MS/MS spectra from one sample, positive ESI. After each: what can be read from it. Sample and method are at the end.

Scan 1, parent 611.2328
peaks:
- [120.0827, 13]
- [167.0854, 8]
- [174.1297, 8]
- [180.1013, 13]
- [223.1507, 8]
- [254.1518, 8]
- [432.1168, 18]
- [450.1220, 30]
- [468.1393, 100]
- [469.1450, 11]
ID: C33H34F3N2O6+ fits the precursor and fragments; [M+H]+ of C33H33F3N2O6. Structure not assigned. Elutes at 222 s.
Annotated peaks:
120.0827 C5H11FNO+
174.1297 C9H17FNO+
223.1507 C11H21F2O2+
254.1518 C17H20NO+
468.1393 C26H21F3NO4+

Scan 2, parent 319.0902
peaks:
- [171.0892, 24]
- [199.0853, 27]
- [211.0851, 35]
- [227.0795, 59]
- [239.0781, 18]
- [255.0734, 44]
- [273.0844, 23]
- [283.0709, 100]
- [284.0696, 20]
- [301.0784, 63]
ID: Ion C15H15N2O6+, likely [M+H]+ of C15H14N2O6; structure open. Elutes at 227 s.
Annotated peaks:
199.0853 C12H11N2O+
211.0851 C13H11N2O+
227.0795 C13H11N2O2+ loss of C2H4O4
273.0844 C14H13N2O4+ loss of CH2O2
283.0709 C15H11N2O4+ loss of 2 H2O
301.0784 C15H13N2O5+ loss of H2O

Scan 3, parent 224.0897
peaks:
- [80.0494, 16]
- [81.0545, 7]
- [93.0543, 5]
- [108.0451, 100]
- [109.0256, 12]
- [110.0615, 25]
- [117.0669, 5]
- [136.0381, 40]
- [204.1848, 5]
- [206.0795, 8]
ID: Ion C11H14NO4+, likely [M+H]+ of C11H13NO4; structure open. Likely class: Benzene and substituted derivatives. Elutes at 231 s.
Annotated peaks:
80.0494 C5H6N+
93.0543 C3H9O3+
108.0451 C6H6NO+
136.0381 C7H6NO2+ loss of C4H8O2
206.0795 C11H12NO3+ loss of H2O
Possible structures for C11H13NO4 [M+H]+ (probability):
5-(butanoylamino)-2-hydroxybenzoic acid, CCCC(=O)Nc1ccc(O)c(C(=O)O)c1 (48%)
2-hydroxy-5-(2-methylpropanoylamino)benzoic acid, CC(C)C(=O)Nc1ccc(O)c(C(=O)O)c1 (6%)
something else (46%)

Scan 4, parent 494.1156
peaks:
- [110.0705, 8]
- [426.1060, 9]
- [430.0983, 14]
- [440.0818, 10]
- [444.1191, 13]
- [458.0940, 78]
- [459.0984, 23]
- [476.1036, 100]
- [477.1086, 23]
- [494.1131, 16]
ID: Formula C26H13F2N7O2 ([M+H]+), rings plus double bonds: 23. No structure assigned. Elutes at 236 s.
Annotated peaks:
444.1191 C25H14N7O2+ loss of CF2
476.1036 C26H12F2N7O+ loss of H2O
494.1131 C26H14F2N7O2+ (precursor)

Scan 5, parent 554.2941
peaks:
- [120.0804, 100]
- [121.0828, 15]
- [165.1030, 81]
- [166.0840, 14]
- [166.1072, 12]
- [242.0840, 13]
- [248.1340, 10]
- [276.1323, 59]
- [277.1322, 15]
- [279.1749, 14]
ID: Ion C29H40N5O6+, likely [M+H]+ of C29H39N5O6; structure open. Likely class: Polypeptides. Elutes at 259 s.
Annotated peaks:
120.0804 C8H10N+
165.1030 C9H13N2O+
248.1340 C8H18N5O4+
276.1323 C14H18N3O3+
277.1322 C18H17N2O+
279.1749 C20H23O+
Possible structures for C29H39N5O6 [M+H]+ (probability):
CC(C)CC(NC(=O)C(CCC(N)=O)NC(=O)C(N)Cc1ccccc1)C(=O)NC(Cc1ccccc1)C(=O)O (in silico) (11%)
CCC(C)C(NC(=O)C(CCC(N)=O)NC(=O)C(N)Cc1ccccc1)C(=O)NC(Cc1ccccc1)C(=O)O (in silico) (6%)
something else (83%)

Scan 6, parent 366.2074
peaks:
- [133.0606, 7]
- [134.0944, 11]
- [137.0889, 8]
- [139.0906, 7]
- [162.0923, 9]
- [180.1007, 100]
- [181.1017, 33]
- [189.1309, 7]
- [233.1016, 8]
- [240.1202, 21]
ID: No annotation. Elutes at 269 s.

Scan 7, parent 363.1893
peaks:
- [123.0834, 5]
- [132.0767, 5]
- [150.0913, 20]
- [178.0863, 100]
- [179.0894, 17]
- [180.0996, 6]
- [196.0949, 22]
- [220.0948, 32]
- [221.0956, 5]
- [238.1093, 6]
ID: The ion is C19H27N2O5+. Elutes at 272 s.
Annotated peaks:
150.0913 C9H12NO+
178.0863 C10H12NO2+
196.0949 C10H14NO3+
220.0948 C12H14NO3+

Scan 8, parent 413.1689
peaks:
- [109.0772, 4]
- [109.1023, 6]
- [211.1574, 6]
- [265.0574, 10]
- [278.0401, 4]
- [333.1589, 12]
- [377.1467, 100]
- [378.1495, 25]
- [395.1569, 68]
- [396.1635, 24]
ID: Ion C22H25N2O6+, likely [M+H]+ of C22H24N2O6; structure open. Elutes at 278 s.
Annotated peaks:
333.1589 C21H21N2O2+ loss of CH4O4
377.1467 C22H21N2O4+ loss of 2 H2O
395.1569 C22H23N2O5+ loss of H2O

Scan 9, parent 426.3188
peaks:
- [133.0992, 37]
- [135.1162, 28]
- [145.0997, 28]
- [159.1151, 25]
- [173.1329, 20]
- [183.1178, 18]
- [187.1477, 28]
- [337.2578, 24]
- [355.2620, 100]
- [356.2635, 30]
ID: The ion is C24H44NO5+. Likely class: Steroids and steroid derivatives. Elutes at 278 s.
Annotated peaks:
135.1162 C10H15+
145.0997 C11H13+
159.1151 C12H15+
173.1329 C13H17+
183.1178 C14H15+
187.1477 C14H19+
355.2620 C24H35O2+ loss of H9NO3

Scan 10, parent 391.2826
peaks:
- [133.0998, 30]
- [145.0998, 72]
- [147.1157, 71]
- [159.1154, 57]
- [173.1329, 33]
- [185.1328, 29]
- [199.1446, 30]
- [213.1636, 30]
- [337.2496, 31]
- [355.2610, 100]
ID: The ion is C24H39O4+. Likely class: Steroids and steroid derivatives. Elutes at 279 s.
Annotated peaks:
133.0998 C10H13+
145.0998 C11H13+
147.1157 C11H15+
159.1154 C12H15+
173.1329 C13H17+
185.1328 C14H17+
213.1636 C16H21+
337.2496 C24H33O+ loss of 3 H2O
355.2610 C24H35O2+ loss of 2 H2O

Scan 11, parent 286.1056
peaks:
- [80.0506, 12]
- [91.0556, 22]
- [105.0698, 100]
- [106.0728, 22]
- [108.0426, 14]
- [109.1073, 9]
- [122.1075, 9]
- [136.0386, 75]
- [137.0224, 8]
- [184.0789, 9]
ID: Ion C16H16NO4+, likely [M+H]+ of C16H15NO4; structure open. Likely class: Benzene and substituted derivatives. Elutes at 294 s.
Annotated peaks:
105.0698 C8H9+
108.0426 C6H6NO+
136.0386 C7H6NO2+
137.0224 C7H5O3+
Possible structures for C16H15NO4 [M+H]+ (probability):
2-hydroxy-5-(3-phenylpropanoylamino)benzoic acid, O=C(CCc1ccccc1)Nc1ccc(O)c(C(=O)O)c1 (42%)
something else (58%)

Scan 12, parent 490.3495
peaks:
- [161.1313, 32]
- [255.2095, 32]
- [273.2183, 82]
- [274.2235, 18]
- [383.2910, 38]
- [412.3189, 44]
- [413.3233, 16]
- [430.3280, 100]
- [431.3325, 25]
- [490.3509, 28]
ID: Ion C29H48NO5+, likely [M+H]+ of C29H47NO5; structure open. Likely class: Steroids and steroid derivatives. Elutes at 296 s.
Annotated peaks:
161.1313 C12H17+
255.2095 C19H27+
273.2183 C19H29O+
383.2910 C26H39O2+
412.3189 C27H42NO2+ loss of C2H6O3
430.3280 C27H44NO3+ loss of C2H4O2
490.3509 C29H48NO5+ (precursor)
Possible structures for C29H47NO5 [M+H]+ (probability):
CC(=O)OC1CC(CO)CNC12OC1CC3C4CCC5CC(O)CCC5(C)C4CCC3(C)C1C2C (in silico) (15%)
CC(=O)OC1CCC2(C)C(CCC3C2CCC2(C)C3CC3OC4(NCC(CO)CC4O)C(C)C32)C1 (in silico) (3%)
something else (82%)

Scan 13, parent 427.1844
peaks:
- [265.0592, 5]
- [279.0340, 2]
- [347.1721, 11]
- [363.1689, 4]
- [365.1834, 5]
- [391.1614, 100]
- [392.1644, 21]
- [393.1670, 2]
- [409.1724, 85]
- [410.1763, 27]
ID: Ion C23H27N2O6+, likely [M+H]+ of C23H26N2O6; structure open. Likely class: Diazanaphthalenes. Elutes at 298 s.
Annotated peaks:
265.0592 C15H9N2O3+
347.1721 C22H23N2O2+ loss of CH4O4
363.1689 C22H23N2O3+ loss of CH2O2 + H2O
365.1834 C22H25N2O3+ loss of CH2O3
391.1614 C23H23N2O4+ loss of 2 H2O
409.1724 C23H25N2O5+ loss of H2O

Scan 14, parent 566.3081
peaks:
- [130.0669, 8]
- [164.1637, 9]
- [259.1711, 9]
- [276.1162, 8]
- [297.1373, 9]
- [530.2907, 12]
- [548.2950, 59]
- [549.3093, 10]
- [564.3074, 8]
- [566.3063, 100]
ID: Ion C31H45NNaO7+, likely [M+Na]+ of C31H45NO7; structure open. Likely class: Steroids and steroid derivatives. This ion alone may not settle the call. Elutes at 299 s.
Annotated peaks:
548.2950 C31H43NNaO6+ loss of H2O
566.3063 C31H45NNaO7+ (precursor)

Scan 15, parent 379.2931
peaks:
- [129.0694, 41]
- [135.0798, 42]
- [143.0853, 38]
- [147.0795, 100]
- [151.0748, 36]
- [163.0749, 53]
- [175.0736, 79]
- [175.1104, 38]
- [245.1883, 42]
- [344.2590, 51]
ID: Formula C22H38N2O3 ([M+H]+), rings plus double bonds: 5. No structure assigned. Elutes at 310 s.
Annotated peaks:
129.0694 C10H9+
135.0798 C9H11O+
143.0853 C11H11+
147.0795 C10H11O+
151.0748 C9H11O2+
163.0749 C10H11O2+
175.0736 C11H11O2+
175.1104 C12H15O+
245.1883 C17H25O+
344.2590 C22H34NO2+ loss of H2O + NH3

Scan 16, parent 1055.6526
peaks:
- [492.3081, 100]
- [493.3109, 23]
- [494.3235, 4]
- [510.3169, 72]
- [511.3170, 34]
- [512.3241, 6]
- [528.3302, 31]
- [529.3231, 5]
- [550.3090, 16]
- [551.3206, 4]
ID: The ion is C62H91N2O12+. Elutes at 367 s.
Annotated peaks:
492.3081 C31H42NO4+
494.3235 C31H44NO4+

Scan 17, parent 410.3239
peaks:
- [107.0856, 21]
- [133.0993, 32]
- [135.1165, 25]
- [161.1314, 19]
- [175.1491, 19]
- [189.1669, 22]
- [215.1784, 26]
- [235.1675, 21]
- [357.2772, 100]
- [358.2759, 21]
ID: The ion is C24H44NO4+. Likely class: Steroids and steroid derivatives. Elutes at 375 s.
Annotated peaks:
107.0856 C8H11+
133.0993 C10H13+
135.1165 C10H15+
161.1314 C12H17+
215.1784 C16H23+
235.1675 C15H23O2+
357.2772 C24H37O2+ loss of 2 H2O + NH3
358.2759 C23H36NO2+ loss of CH8O2

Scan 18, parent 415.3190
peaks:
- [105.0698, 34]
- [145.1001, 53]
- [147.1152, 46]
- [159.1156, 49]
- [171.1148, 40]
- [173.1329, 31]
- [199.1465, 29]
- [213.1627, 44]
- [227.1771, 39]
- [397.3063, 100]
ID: C27H46O5, seen as [M+H-2H2O]+. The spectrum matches trihydroxycholestanoic acid, CC12CCC(O)CC1CC(O)C1C2CC(O)C2(C)C(C(C)CCCC(C)C(=O)O)CCC12 (MSI level 2). (Lipids and lipid-like molecules / Steroids and steroid derivatives). Elutes at 380 s.
Annotated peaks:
105.0698 C8H9+
145.1001 C11H13+
147.1152 C11H15+
159.1156 C12H15+
171.1148 C13H15+
173.1329 C13H17+
199.1465 C15H19+
213.1627 C16H21+
227.1771 C17H23+
397.3063 C27H41O2+ loss of H2O

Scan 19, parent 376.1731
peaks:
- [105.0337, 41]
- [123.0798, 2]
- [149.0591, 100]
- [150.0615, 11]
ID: Triethylene glycol dibenzoate, O=C(OCCOCCOCCOC(=O)c1ccccc1)c1ccccc1; C20H22O6, [M+NH4]+. No standard was run. Likely class: Benzene and substituted derivatives. Elutes at 383 s.
Annotated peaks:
105.0337 C7H5O+ benzoyl
149.0591 C9H9O2+ (*CCOC(=O)c1ccccc1)
Possible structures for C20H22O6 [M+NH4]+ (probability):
Triethylene glycol dibenzoate, O=C(OCCOCCOCCOC(=O)c1ccccc1)c1ccccc1 (97%)
something else (3%)

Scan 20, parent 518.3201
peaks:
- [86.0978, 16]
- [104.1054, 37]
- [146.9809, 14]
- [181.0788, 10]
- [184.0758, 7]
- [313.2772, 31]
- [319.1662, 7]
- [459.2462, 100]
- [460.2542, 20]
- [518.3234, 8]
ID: Lipid LPC 16:0 (C24H50NO7P, [M+Na]+); chains and positions are not fixed. Elutes at 402 s.
Annotated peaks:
104.1054 C5H14NO+
146.9809 C2H5NaO4P+
184.0758 C12H10NO+
319.1662 C15H28O5P+
459.2462 C21H41NaO7P+ loss of C3H9N
518.3234 C24H50NNaO7P+ (precursor)

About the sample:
Organisms in the study include: Homo sapiens, Bacteria
Instrument: Orbitrap Fusion
Study design: Fecal samples from patients with ulcerative colitis of varying endoscopic severity were profiled by metabolomics and TMT metaproteomics. The design compares severity groups (UC 1 to 5) based on clinical endoscopic scores.
Preparation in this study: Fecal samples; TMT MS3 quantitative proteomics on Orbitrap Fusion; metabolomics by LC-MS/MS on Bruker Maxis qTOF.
Study: UC Severity Multiomics MSV000082094
Tags: Ulcerative Colitis, Metaproteomics, Quantitative Proteomics
